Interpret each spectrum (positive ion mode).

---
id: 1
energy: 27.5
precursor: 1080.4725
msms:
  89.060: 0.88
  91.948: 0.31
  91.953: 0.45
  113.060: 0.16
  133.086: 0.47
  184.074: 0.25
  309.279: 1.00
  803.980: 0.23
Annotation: Unknown. tR 622 s.

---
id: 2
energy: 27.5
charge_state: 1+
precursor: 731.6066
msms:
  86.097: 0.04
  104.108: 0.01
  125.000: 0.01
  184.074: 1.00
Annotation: Composition C41H84N2O6P+; not identified further. Likely class: Sphingolipids. Estimated probability 1.00. tR 625 s.

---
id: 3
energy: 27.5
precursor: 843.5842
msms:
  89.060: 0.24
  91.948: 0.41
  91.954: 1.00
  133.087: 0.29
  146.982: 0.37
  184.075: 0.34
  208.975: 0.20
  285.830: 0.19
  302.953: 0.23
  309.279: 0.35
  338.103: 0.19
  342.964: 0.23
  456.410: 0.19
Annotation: Unknown. tR 626 s.

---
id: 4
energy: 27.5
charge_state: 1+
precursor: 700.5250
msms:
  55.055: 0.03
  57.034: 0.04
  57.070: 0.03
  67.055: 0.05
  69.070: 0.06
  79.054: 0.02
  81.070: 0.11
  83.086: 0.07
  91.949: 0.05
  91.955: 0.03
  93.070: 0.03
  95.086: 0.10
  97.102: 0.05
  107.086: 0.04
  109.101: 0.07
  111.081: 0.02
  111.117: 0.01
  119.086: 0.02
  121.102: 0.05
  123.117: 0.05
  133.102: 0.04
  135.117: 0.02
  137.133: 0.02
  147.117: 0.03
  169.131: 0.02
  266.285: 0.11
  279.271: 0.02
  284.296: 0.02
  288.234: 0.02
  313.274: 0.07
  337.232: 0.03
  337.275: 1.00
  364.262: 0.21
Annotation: Composition C39H75NO7P+; not identified further. Likely class: Glycerophospholipids. Estimated probability 1.00. tR 633 s.

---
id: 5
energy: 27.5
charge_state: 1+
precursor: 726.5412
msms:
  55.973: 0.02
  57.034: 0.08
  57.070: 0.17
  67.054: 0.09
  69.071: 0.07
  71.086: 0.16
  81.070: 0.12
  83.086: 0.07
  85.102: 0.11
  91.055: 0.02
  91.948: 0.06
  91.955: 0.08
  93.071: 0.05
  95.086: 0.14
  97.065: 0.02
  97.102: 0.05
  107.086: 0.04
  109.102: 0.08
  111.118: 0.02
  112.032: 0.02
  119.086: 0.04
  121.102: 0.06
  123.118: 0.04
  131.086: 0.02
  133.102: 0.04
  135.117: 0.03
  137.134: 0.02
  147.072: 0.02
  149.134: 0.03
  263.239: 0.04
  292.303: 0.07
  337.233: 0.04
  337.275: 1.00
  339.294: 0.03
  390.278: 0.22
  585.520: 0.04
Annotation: Composition C41H77NO7P+; not identified further. Likely class: Glycerophospholipids. Estimated probability 0.99. tR 635 s.

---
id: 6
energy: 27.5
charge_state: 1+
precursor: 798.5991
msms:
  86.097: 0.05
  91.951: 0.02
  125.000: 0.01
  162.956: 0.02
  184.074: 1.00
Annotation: Assigned ions: 184.074 C5H15NO4P+, 86.097 C5H12N+. Composition C45H85NO8P+; not identified further. Likely class: Glycerophospholipids. Estimated probability 1.00. tR 639 s.

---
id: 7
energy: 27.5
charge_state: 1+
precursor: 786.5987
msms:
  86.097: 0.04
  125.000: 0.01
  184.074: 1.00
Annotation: Main product ions: 184.074 C5H15NO4P+, 86.097 C5H12N+. Composition C44H85NO8P+; not identified further. Likely class: Glycerophospholipids. Estimated probability 1.00. tR 642 s.

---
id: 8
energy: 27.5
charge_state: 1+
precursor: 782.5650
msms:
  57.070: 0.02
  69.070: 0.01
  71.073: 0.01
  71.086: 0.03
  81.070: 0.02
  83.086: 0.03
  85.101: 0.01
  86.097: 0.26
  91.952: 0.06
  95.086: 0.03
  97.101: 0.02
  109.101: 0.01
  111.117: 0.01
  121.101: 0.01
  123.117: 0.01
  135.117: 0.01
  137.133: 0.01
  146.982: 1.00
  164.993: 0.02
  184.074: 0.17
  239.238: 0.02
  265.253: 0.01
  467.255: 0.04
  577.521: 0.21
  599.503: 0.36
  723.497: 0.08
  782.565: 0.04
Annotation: [M+Na]+ of PC 34:1, C42H82NO8P. Estimated probability 0.93. tR 642 s.

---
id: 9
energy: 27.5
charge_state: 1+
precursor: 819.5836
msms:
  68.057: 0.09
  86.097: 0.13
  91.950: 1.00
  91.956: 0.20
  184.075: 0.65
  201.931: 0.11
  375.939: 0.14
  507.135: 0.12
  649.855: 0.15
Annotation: No confident match or formula. tR 647 s.

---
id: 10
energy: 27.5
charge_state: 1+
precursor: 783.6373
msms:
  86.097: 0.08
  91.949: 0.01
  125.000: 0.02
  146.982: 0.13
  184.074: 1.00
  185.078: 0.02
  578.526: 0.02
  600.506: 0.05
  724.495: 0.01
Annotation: Assigned ions: 184.074 C5H15NO4P+, 86.097 C5H12N+. Ion C45H88N2O6P+, likely [M+H]+ of C45H87N2O6P; structure open. Likely class: Sphingolipids. Estimated probability 0.95. tR 649 s.

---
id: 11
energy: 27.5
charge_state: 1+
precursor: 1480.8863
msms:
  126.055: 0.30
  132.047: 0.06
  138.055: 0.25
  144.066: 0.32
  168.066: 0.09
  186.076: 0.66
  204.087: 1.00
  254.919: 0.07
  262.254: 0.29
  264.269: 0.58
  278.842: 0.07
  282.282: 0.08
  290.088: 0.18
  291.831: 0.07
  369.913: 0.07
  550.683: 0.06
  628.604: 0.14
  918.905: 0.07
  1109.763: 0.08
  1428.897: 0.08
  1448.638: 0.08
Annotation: Not annotated. tR 649 s.

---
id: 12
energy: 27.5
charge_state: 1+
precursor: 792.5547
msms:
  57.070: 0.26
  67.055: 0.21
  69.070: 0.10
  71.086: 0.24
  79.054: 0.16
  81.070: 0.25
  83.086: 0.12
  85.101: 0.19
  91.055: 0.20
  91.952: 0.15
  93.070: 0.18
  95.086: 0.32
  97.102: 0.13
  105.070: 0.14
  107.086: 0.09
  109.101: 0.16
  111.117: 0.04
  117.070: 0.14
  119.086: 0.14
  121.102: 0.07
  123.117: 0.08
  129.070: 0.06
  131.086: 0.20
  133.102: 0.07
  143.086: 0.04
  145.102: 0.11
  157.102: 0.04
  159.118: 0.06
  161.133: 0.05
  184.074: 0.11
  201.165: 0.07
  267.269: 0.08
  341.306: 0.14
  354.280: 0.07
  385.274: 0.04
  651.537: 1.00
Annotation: Peaks explained: 95.086 C7H11+, 81.070 C6H9+, 57.070 C4H9+. Composition C45H79NO8P+; not identified further. Likely class: Glycerophospholipids. Estimated probability 1.00. tR 652 s.

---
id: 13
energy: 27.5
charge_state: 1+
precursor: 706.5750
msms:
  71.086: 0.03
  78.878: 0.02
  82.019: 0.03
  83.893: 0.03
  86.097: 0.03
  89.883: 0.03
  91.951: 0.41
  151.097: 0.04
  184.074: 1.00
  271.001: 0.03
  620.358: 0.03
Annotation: Level 3: PC O-31:0 | C39H80NO7P | [M+H]+. tR 653 s.

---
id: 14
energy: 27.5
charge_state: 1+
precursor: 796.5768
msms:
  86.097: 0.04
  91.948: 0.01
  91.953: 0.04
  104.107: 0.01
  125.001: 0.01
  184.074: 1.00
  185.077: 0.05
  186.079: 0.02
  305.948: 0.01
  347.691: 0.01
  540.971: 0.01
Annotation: Main product ions: 184.074 C5H15NO4P+, 86.097 C5H12N+. Ion C45H83NO8P+, likely [M+H]+ of C45H82NO8P; structure open. Likely class: Glycerophospholipids. Estimated probability 0.97. tR 653 s.

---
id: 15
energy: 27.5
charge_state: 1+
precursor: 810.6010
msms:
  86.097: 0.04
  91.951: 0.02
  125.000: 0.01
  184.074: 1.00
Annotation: Fragment formulas: 184.074 C5H15NO4P+, 86.097 C5H12N+. Ion C46H85NO8P+, likely [M+H]+ of C46H84NO8P; structure open. Likely class: Glycerophospholipids. Estimated probability 0.99. tR 658 s.

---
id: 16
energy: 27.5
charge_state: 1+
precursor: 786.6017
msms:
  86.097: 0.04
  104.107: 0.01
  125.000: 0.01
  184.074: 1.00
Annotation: Composition C44H85NO8P+; not identified further. Likely class: Glycerophospholipids. Estimated probability 1.00. tR 665 s.

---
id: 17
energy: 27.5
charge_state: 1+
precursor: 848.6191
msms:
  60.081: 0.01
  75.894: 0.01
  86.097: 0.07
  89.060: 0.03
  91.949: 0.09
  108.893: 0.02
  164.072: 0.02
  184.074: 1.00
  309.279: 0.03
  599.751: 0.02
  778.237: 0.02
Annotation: Composition C49H87NO8P+; not identified further. Likely class: Glycerophospholipids. Estimated probability 0.99. tR 666 s.

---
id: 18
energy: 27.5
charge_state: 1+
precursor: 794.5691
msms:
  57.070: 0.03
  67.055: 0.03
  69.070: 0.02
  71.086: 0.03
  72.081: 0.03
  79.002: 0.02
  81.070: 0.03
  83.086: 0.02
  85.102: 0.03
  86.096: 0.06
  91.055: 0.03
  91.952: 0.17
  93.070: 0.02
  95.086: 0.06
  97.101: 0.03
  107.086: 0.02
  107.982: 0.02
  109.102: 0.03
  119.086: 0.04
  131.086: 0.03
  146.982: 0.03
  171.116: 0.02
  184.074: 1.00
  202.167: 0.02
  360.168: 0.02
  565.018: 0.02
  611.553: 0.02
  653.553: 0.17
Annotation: Composition C43H82NNaO8P+; not identified further. Likely class: Glycerophospholipids. This ion alone may not settle the call. Estimated probability 0.98. tR 688 s.

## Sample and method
Organism or sample type: Mus musculus
Mass spectrometer: Thermo Q Exactive Orbitrap
Treatment: vehicle
Medium: control diet
Material: blood plasma
Sample: diet: ctrl; sample source: Plasma; chromatography: Reversed phase; Thermo Acclaim C30 (150 x 2.1mm,3um)
Project: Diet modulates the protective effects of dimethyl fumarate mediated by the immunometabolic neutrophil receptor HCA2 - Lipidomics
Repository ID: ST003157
